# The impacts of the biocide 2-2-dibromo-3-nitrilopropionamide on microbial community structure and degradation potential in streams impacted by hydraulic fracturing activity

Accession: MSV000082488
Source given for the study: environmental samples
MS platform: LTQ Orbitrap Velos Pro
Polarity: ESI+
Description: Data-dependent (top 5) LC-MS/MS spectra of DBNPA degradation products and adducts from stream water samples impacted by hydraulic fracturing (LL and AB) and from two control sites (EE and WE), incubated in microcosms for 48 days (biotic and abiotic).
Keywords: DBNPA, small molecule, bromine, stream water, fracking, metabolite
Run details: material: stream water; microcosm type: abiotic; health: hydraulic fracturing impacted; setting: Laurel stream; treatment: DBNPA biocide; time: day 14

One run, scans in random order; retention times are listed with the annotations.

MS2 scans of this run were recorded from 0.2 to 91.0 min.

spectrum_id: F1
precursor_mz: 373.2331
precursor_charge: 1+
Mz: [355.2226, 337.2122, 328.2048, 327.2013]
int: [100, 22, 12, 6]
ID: C18H33N2O6+; most likely C18H32N2O6 as [M+H]+. No structure assigned. Confidence 0.97. Retention time: 788 s.
Structure candidates for C18H32N2O6 [M+H]+, most likely first: 23% O=C(O)CCCCC(=O)NCCCCCCNC(=O)CCCCC(=O)O | 13% O=C(O)CCCCCNC(=O)CCCCCNC(=O)CCCCC(=O)O (in silico) | 64% something else
Fragment ions: 355.2226: C18H31N2O5+ (loss of H2O) | 337.2122: C18H29N2O4+ (loss of 2 H2O)

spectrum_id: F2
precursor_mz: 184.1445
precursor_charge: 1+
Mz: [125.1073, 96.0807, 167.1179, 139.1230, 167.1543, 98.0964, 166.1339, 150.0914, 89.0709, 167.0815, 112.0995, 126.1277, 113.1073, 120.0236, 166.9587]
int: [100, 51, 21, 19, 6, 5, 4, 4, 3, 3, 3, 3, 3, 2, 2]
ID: C9H18N3O+; most likely C9H17N3O as [M+H]+. No structure assigned. Confidence 0.81. Retention time: 711 s.
Structure candidates for C9H17N3O [M+H]+, most likely first: 50% 3-(3,4,5,6-tetrahydro-2H-azepin-7-ylamino)propanamide, NC(=O)CCNC1=NCCCCC1 | 50% something else
Fragment ions: 167.1179: C9H15N2O+ (loss of NH3) | 166.1339: C9H16N3+ (loss of H2O) | 139.1230: C8H15N2+ (loss of CH3NO) | 125.1073: C7H13N2+ (loss of C2H5NO) | 98.0964: C6H12N+ (loss of C3H6N2O) | 96.0807: C6H10N+ (loss of C3H8N2O)

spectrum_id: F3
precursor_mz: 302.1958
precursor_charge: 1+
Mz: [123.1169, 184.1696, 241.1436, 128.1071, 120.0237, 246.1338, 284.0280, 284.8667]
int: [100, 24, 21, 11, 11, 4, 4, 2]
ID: C15H28NO5+; most likely C15H27NO5 as [M+H]+. No structure assigned. Class: Fatty Acyls. Confidence 0.91. Retention time: 587 s.
Structure candidates for C15H27NO5 [M+H]+, most likely first: 15% CC1(C)CC(OC(=O)CCC(=O)O)CC(C)(C)N1CCO | 8% CC1(C)CC(O)CC(C)(C)N1CCOC(=O)CCC(=O)O | 4% CCON1C(C)(C)CC(OC(=O)CCC(=O)O)CC1(C)C | 4% CC(O)N1C(C)(C)CC(OC(=O)CCC(=O)O)CC1(C)C | 69% something else
Fragment ions: 241.1436: C13H21O4+ (loss of C2H7NO) | 184.1696: C11H22NO+ (loss of C4H6O4) | 128.1071: C7H14NO+ (loss of C8H14O4) | 123.1169: C9H15+ (loss of C6H13NO5)

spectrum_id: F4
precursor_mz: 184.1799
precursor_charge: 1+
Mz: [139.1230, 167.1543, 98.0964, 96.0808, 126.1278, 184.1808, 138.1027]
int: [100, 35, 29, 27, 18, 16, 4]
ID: C10H22N3+; most likely C10H21N3 as [M+H]+. No structure assigned. Confidence 0.72. Retention time: 697 s.
Fragment ions: 184.1808: C10H22N3+ precursor | 167.1543: C10H19N2+ (loss of NH3) | 139.1230: C8H15N2+ (loss of C2H7N) | 126.1278: C8H16N+ (loss of C2H6N2) | 98.0964: C6H12N+ (loss of C4H10N2) | 96.0808: C6H10N+ (loss of C4H12N2)

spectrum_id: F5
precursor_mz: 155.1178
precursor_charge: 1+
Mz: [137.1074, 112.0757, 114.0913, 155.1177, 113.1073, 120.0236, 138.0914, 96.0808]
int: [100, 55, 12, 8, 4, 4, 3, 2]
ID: C8H15N2O+; most likely C8H14N2O as [M+H]+. No structure assigned. Confidence 0.92. Retention time: 738 s.
Fragment ions: 155.1177: C8H15N2O+ precursor | 137.1074: C8H13N2+ (loss of H2O) | 114.0913: C6H12NO+ (loss of C2H3N) | 113.1073: C6H13N2+ (loss of C2H2O) | 112.0757: C6H10NO+ (loss of C2H5N)

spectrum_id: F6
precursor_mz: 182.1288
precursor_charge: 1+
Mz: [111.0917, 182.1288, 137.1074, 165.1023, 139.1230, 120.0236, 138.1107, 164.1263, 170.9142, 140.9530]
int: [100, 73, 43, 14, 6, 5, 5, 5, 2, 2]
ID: Best ion formula, uncertain: C9H16N3O+. Confidence 0.89. Retention time: 723 s.
Fragment ions: 182.1288: C9H16N3O+ precursor | 165.1023: C9H13N2O+ (loss of NH3) | 139.1230: C8H15N2+ (loss of HNCO) | 137.1074: C8H13N2+ (loss of CH3NO) | 111.0917: C6H11N2+ (loss of C3H5NO)

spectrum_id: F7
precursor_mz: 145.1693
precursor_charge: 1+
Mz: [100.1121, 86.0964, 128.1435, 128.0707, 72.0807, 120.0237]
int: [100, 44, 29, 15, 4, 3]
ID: C8H21N2+; most likely C8H20N2 as [M+H]+. No structure assigned. Confidence 0.97. Retention time: 695 s.
Fragment ions: 128.1435: C8H18N+ (loss of NH3) | 100.1121: C6H14N+ (loss of C2H7N) | 86.0964: C5H12N+ (loss of C3H9N)

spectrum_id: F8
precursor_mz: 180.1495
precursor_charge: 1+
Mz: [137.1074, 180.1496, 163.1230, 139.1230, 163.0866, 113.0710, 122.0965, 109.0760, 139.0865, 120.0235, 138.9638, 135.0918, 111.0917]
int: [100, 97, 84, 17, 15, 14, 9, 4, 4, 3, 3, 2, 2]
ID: Ion formula C10H18N3+; adduct and structure open. Confidence 1.00. Retention time: 718 s.
Fragment ions: 180.1496: C10H18N3+ precursor | 163.1230: C10H15N2+ (loss of NH3) | 139.1230: C8H15N2+ (loss of C2H3N) | 137.1074: C8H13N2+ (loss of C2H5N) | 122.0965: C8H12N+ (loss of C2H6N2) | 109.0760: C6H9N2+ (loss of C4H9N)

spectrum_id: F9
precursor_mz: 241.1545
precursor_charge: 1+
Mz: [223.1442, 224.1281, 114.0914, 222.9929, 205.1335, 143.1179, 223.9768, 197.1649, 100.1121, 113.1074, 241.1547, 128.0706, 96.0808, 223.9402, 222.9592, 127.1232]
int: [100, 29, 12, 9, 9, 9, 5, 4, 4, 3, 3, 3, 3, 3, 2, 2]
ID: C12H21N2O3+; most likely C12H20N2O3 as [M+H]+. No structure assigned. Confidence 0.85. Retention time: 756 s.
Fragment ions: 241.1547: C12H21N2O3+ precursor | 224.1281: C12H18NO3+ (loss of NH3) | 223.1442: C12H19N2O2+ (loss of H2O) | 205.1335: C12H17N2O+ (loss of 2 H2O) | 197.1649: C11H21N2O+ (loss of CO2) | 143.1179: C7H15N2O+ (loss of C5H6O2) | 114.0914: C6H12NO+ (loss of C6H9NO2)

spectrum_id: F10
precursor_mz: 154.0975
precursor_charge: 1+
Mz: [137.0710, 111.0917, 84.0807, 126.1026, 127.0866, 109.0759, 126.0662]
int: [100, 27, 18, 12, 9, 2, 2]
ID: Ion formula C7H12N3O+; adduct and structure open. Confidence 1.00. Retention time: 787 s.
Fragment ions: 137.0710: C7H9N2O+ (loss of NH3) | 127.0866: C6H11N2O+ (loss of HCN) | 126.1026: C6H12N3+ (loss of CO) | 111.0917: C6H11N2+ (loss of HNCO) | 84.0807: C5H10N+ (loss of C2H2N2O)

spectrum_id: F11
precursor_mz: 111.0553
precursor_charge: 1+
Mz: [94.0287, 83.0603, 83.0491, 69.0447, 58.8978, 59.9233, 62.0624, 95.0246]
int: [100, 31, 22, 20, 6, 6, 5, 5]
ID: C5H7N2O+; most likely C5H6N2O as [M+H]+. No structure assigned. Confidence 0.87. Retention time: 570 s.
Fragment ions: 95.0246: C4H3N2O+ (loss of CH4) | 94.0287: C5H4NO+ (loss of NH3) | 83.0603: C4H7N2+ (loss of CO) | 69.0447: C3H5N2+ (loss of C2H2O)

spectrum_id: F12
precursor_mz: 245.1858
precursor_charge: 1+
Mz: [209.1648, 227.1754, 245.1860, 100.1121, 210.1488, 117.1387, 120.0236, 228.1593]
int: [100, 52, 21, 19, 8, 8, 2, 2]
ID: C12H25N2O3+; most likely C12H24N2O3 as [M+H]+. No structure assigned. Confidence 0.97. Retention time: 573 s.
Structure candidates for C12H24N2O3 [M+H]+, most likely first: 14% 6-(6-aminohexylamino)-6-oxohexanoic acid, NCCCCCCNC(=O)CCCCC(=O)O (in silico) | 86% something else
Fragment ions: 245.1860: C12H25N2O3+ precursor | 227.1754: C12H23N2O2+ (loss of H2O) | 210.1488: C12H20NO2+ (loss of H2O + NH3) | 209.1648: C12H21N2O+ (loss of 2 H2O) | 117.1387: C6H17N2+ (loss of C6H8O3) | 100.1121: C6H14N+ (loss of C6H11NO3)

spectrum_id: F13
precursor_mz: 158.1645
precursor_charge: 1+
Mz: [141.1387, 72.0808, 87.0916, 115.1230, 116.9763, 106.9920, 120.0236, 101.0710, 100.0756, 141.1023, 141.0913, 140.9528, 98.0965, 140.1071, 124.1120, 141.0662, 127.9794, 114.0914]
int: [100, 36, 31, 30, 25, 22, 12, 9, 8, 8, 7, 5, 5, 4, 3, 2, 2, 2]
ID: C8H20N3+; most likely C8H19N3 as [M+H]+. No structure assigned. Confidence 0.94. Retention time: 684 s.
Structure candidates for C8H19N3 [M+H]+, most likely first: 9% 1,4,7-Triazacycloundecane, C1CCNCCNCCNC1 | 5% N=CCCCNCCCCN (in silico) | 86% something else
Fragment ions: 141.1387: C8H17N2+ (loss of NH3) | 115.1230: C6H15N2+ (loss of C2H5N) | 98.0965: C6H12N+ (loss of C2H8N2) | 87.0916: C4H11N2+ (loss of C4H9N) | 72.0808: C4H10N+ (loss of C4H10N2)

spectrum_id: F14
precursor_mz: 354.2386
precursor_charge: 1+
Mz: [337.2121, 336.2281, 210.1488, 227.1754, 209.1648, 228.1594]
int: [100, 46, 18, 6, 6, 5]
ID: Ion formula C18H32N3O4+; adduct and structure open. Confidence 1.00. Retention time: 834 s.
Fragment ions: 337.2121: C18H29N2O4+ (loss of NH3) | 336.2281: C18H30N3O3+ (loss of H2O) | 228.1594: C12H22NO3+ (loss of C6H10N2O) | 227.1754: C12H23N2O2+ (loss of C6H9NO2) | 210.1488: C12H20NO2+ (loss of C6H12N2O2) | 209.1648: C12H21N2O+ (loss of C6H11NO3)

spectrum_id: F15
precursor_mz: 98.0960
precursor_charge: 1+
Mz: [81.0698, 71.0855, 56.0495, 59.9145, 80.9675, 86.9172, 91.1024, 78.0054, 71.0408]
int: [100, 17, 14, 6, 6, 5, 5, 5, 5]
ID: Ion formula C6H12N+; adduct and structure open. Confidence 0.96. Retention time: 705 s.
Fragment ions: 81.0698: C6H9+ (loss of NH3) | 71.0855: C5H11+ (loss of HCN) | 56.0495: C3H6N+ (loss of C3H6)

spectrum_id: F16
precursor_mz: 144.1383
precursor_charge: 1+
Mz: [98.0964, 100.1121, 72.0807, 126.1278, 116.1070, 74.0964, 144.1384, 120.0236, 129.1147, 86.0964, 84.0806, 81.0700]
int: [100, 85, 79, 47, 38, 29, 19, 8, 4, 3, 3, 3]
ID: C8H18NO+; most likely C8H17NO as [M+H]+. No structure assigned. Confidence 0.91. Retention time: 714 s.
Structure candidates for C8H17NO [M+H]+, most likely first: 13% 3-(diethylamino)butan-2-one, CCN(CC)C(C)C(C)=O | 87% something else
Fragment ions: 144.1384: C8H18NO+ precursor | 126.1278: C8H16N+ (loss of H2O) | 116.1070: C6H14NO+ (loss of C2H4) | 100.1121: C6H14N+ (loss of C2H4O) | 98.0964: C6H12N+ (loss of C2H6O) | 74.0964: C4H12N+ (loss of C4H6O) | 72.0807: C4H10N+ (loss of C4H8O)

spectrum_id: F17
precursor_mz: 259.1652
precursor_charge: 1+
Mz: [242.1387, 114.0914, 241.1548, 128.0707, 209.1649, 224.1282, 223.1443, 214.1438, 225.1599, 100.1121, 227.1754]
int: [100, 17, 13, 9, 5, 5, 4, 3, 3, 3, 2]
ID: C12H23N2O4+; most likely C12H22N2O4 as [M+H]+. No structure assigned. Confidence 0.93. Retention time: 764 s.
Structure candidates for C12H22N2O4 [M+H]+, most likely first: 12% NC(=O)CCCCC(=O)NCCCCCC(=O)O (in silico) | 88% something else
Fragment ions: 242.1387: C12H20NO4+ (loss of NH3) | 241.1548: C12H21N2O3+ (loss of H2O) | 224.1282: C12H18NO3+ (loss of H2O + NH3) | 128.0707: C6H10NO2+ (loss of C6H13NO2) | 114.0914: C6H12NO+ (loss of C6H11NO3)

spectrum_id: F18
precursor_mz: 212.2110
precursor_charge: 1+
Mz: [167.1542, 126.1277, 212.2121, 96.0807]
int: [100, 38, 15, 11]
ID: C12H26N3+; most likely C12H25N3 as [M+H]+. No structure assigned. Confidence 0.97. Retention time: 698 s.
Fragment ions: 212.2121: C12H26N3+ precursor | 167.1542: C10H19N2+ (loss of C2H7N) | 126.1277: C8H16N+ (loss of C4H10N2) | 96.0807: C6H10N+ (loss of C6H16N2)

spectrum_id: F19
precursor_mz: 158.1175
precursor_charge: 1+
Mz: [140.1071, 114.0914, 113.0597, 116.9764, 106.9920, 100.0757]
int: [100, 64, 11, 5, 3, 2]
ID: C8H16NO2+; most likely C8H15NO2 as [M+H]+. No structure assigned. Confidence 0.89. Retention time: 741 s.
Fragment ions: 140.1071: C8H14NO+ (loss of H2O) | 114.0914: C6H12NO+ (loss of C2H4O) | 113.0597: C6H9O2+ (loss of C2H7N)

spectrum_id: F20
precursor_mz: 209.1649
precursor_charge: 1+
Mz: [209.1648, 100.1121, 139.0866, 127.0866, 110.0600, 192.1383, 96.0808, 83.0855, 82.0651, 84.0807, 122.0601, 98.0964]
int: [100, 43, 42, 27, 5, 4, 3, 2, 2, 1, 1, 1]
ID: Ion formula C12H21N2O+; adduct and structure open. May be an in-source fragment. Confidence 1.00. Retention time: 746 s.
Fragment ions: 209.1648: C12H21N2O+ precursor | 192.1383: C12H18NO+ (loss of NH3) | 139.0866: C7H11N2O+ (loss of C5H10) | 127.0866: C6H11N2O+ (loss of C6H10) | 110.0600: C6H8NO+ (loss of C6H13N) | 100.1121: C6H14N+ (loss of C6H7NO) | 96.0808: C6H10N+ (loss of C6H11NO) | 83.0855: C6H11+ (loss of C6H10N2O)

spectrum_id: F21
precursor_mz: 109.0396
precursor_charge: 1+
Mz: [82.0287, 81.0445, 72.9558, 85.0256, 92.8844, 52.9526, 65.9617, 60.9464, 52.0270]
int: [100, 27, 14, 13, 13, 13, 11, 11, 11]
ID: C5H5N2O+; most likely C5H4N2O as [M+H]+. No structure assigned. Confidence 0.92. Retention time: 636 s.
Fragment ions: 82.0287: C4H4NO+ (loss of HCN) | 81.0445: C4H5N2+ (loss of CO)

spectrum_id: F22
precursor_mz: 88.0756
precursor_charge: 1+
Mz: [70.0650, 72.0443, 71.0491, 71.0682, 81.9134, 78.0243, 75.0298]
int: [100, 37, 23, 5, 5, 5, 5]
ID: C4H10NO+; most likely C4H9NO as [M+H]+. No structure assigned. Confidence 0.82. Retention time: 715 s.
Fragment ions: 72.0443: C3H6NO+ (loss of CH4) | 71.0491: C4H7O+ (loss of NH3) | 70.0650: C4H8N+ (loss of H2O)

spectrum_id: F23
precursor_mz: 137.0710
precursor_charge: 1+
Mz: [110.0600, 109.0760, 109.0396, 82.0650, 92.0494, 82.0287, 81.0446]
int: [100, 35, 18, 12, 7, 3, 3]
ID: Ion formula C7H9N2O+; adduct and structure open. Confidence 1.00. Retention time: 839 s.
Fragment ions: 110.0600: C6H8NO+ (loss of HCN) | 109.0760: C6H9N2+ (loss of CO) | 109.0396: C5H5N2O+ (loss of C2H4) | 92.0494: C6H6N+ (loss of CH3NO) | 82.0650: C5H8N+ (loss of C2HNO)
